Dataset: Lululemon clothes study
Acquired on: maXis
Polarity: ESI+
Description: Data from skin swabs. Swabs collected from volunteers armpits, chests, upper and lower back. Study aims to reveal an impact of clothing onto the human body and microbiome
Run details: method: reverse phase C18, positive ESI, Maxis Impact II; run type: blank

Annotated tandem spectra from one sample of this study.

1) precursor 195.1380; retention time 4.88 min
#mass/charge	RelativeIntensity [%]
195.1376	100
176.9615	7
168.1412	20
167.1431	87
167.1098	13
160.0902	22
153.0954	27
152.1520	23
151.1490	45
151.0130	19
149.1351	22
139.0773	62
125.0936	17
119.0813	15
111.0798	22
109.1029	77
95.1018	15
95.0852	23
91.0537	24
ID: Ion formula C12H19O2+; adduct and structure open. (p = 0.98).
Assigned peaks: 195.1376: C12H19O2+ precursor; 167.1431: C11H19O+ (CO lost); 151.1490: C11H19+ (CO2 lost); 139.0773: C8H11O2+ (C4H8 lost); 111.0798: C7H11O+ (C5H8O lost); 109.1029: C8H13+ (C4H6O2 lost); 95.0852: C7H11+; 91.0537: C7H7+

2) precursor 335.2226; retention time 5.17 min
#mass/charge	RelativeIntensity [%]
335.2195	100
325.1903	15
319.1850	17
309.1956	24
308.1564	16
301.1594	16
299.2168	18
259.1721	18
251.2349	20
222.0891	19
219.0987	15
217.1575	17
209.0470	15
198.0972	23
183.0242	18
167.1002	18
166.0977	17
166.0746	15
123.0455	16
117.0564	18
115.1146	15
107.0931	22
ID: Unknown.

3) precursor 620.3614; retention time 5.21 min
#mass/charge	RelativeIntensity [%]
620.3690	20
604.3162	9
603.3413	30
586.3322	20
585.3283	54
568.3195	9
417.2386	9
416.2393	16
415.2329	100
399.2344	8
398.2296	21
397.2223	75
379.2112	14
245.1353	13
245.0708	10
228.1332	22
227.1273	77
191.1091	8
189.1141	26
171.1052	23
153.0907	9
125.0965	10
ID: Ion formula C30H54NO12+; adduct and structure open. (p = 0.97).
Assigned peaks: 620.3690: C30H54NO12+ precursor; 603.3413: C30H51O12+ (NH3 lost); 585.3283: C30H49O11+ (H2O + NH3 lost); 415.2329: C21H35O8+; 397.2223: C21H33O7+; 245.1353: C19H17+; 227.1273: C12H19O4+; 191.1091: C12H15O2+; 189.1141: C9H17O4+; 153.0907: C9H13O2+; 125.0965: C8H13O+

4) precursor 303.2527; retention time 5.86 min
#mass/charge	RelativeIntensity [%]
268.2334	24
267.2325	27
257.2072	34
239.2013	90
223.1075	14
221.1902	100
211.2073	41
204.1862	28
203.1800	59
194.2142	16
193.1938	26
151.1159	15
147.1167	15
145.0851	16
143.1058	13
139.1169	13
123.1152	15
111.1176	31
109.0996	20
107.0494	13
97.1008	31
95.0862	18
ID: Ion formula probably C17H35O4+. (p = 0.87).
Assigned peaks: 267.2325: C17H31O2+ (2 H2O lost); 239.2013: C15H27O2+ (C2H8O2 lost); 221.1902: C15H25O+ (C2H10O3 lost); 211.2073: C14H27O+ (C3H8O3 lost); 203.1800: C15H23+; 193.1938: C14H25+; 147.1167: C11H15+; 145.0851: C7H13O3+; 143.1058: C8H15O2+; 123.1152: C9H15+; 111.1176: C8H15+; 109.0996: C8H13+; 107.0494: C7H7O+; 97.1008: C7H13+; 95.0862: C7H11+

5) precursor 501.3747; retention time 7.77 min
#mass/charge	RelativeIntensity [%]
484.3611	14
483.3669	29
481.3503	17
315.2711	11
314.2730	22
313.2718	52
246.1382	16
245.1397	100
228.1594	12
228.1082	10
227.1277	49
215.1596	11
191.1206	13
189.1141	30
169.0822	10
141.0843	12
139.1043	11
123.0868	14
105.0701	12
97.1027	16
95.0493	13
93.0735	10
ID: Ion formula C28H53O7+; adduct and structure open. This ion alone may not settle the call. (p = 0.92).
Assigned peaks: 483.3669: C28H51O6+ (H2O lost); 313.2718: C19H37O3+; 245.1397: C12H21O5+; 227.1277: C12H19O4+; 189.1141: C9H17O4+; 105.0701: C8H9+; 97.1027: C7H13+; 95.0493: C6H7O+
